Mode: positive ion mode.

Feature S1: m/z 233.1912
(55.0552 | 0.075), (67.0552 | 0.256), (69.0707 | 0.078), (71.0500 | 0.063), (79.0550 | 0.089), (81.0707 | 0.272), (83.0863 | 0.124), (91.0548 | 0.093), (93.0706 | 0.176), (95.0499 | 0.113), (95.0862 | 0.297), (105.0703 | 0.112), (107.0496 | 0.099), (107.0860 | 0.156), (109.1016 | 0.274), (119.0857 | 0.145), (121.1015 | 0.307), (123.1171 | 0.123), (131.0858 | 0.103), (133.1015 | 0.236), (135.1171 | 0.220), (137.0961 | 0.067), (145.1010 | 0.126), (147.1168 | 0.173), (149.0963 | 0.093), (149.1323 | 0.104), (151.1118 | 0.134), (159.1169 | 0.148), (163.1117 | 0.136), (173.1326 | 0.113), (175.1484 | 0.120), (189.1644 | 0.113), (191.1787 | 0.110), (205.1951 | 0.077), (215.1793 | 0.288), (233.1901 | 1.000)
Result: Composition C16H25O+; not identified further. (p = 1.00). Observed at 34.0 min.
Peak assignments: 233.1901 = precursor | 189.1644 = C14H21+ (C2H4O lost) | 175.1484 = C13H19+ (C3H6O lost) | 173.1326 = C13H17+ (C3H8O lost) | 159.1169 = C12H15+ (C4H10O lost) | 151.1118 = C10H15O+ (C6H10 lost) | 149.0963 = C10H13O+ (C6H12 lost) | 147.1168 = C11H15+ (C5H10O lost) | 145.1010 = C11H13+ (C5H12O lost) | 137.0961 = C9H13O+ (C7H12 lost) | 135.1171 = C10H15+ (C6H10O lost) | 133.1015 = C10H13+ (C6H12O lost) | 131.0858 = C10H11+ (C6H14O lost) | 123.1171 = C9H15+ (C7H10O lost) | 121.1015 = C9H13+ (C7H12O lost) | 119.0857 = C9H11+ (C7H14O lost) | 109.1016 = C8H13+ (C8H12O lost) | 107.0860 = C8H11+ (C8H14O lost) | 107.0496 = C7H7O+ (C9H18 lost) | 105.0703 = C8H9+ (C8H16O lost) | 95.0862 = C7H11+ (C9H14O lost) | 95.0499 = C6H7O+ (C10H18 lost) | 93.0706 = C7H9+ (C9H16O lost) | 91.0548 = C7H7+ (C9H18O lost) | 83.0863 = C6H11+ (C10H14O lost) | 81.0707 = C6H9+ (C10H16O lost) | 79.0550 = C6H7+ (C10H18O lost) | 71.0500 = C4H7O+ (C12H18 lost) | 69.0707 = C5H9+ (C11H16O lost) | 67.0552 = C5H7+ (C11H18O lost) | 55.0552 = C4H7+ (C12H18O lost)

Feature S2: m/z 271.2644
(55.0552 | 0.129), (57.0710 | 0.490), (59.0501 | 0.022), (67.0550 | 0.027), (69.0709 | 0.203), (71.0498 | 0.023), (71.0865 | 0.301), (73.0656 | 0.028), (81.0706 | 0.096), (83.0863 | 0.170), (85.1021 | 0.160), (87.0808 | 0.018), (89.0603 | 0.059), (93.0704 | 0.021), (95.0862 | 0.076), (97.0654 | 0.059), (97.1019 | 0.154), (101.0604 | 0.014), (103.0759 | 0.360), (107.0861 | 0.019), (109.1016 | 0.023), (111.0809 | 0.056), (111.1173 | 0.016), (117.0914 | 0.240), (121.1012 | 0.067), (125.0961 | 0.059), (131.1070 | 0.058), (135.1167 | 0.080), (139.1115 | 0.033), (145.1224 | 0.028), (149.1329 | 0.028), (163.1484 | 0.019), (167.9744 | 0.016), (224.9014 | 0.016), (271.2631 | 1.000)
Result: Likely formula C17H34O2 ([M+H]+, ion C17H35O2+). Class: Fatty Acyls. (p = 0.99). Observed at 34.1 min.
Ranked candidates for C17H34O2 [M+H]+: Methyl hexadecanoate, CCCCCCCCCCCCCCCC(=O)OC (38%) | none of these (62%)
Peak assignments: 271.2631 = precursor | 149.1329 = C11H17+ (C6H18O2 lost) | 145.1224 = C8H17O2+ (C9H18 lost) | 135.1167 = C10H15+ (C7H20O2 lost) | 131.1070 = C7H15O2+ (C10H20 lost) | 125.0961 = C8H13O+ (C9H22O lost) | 121.1012 = C9H13+ (C8H22O2 lost) | 117.0914 = C6H13O2+ (C11H22 lost) | 111.0809 = C7H11O+ (C10H24O lost) | 109.1016 = C8H13+ (C9H22O2 lost) | 103.0759 = C5H11O2+ (C12H24 lost) | 97.1019 = C7H13+ (C10H22O2 lost) | 97.0654 = C6H9O+ (C11H26O lost) | 95.0862 = C7H11+ (C10H24O2 lost) | 93.0704 = C7H9+ (C10H26O2 lost) | 85.1021 = C6H13+ (C11H22O2 lost) | 83.0863 = C6H11+ (C11H24O2 lost) | 81.0706 = C6H9+ (C11H26O2 lost) | 73.0656 = C4H9O+ (C13H26O lost) | 71.0865 = C5H11+ | 71.0498 = C4H7O+ | 69.0709 = C5H9+ | 67.0550 = C5H7+ | 59.0501 = C3H7O+ | 57.0710 = C4H9+ | 55.0552 = C4H7+

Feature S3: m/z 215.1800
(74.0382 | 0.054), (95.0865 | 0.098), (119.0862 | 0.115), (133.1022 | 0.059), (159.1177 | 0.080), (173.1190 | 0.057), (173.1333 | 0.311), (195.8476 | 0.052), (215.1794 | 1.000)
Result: Composition C16H23+; not identified further. (p = 0.94). Observed at 34.0 min.
Peak assignments: 215.1794 = precursor | 173.1333 = C13H17+ (C3H6 lost) | 159.1177 = C12H15+ (C4H8 lost) | 133.1022 = C10H13+ (C6H10 lost) | 119.0862 = C9H11+ (C7H12 lost) | 95.0865 = C7H11+ (C9H12 lost)

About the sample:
Species: Streptomyces coelicolor
Acquired on: Diones UltiMate 3000
Preparation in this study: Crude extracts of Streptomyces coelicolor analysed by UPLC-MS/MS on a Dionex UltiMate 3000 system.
Title: Streptomyces data August 2019
MassIVE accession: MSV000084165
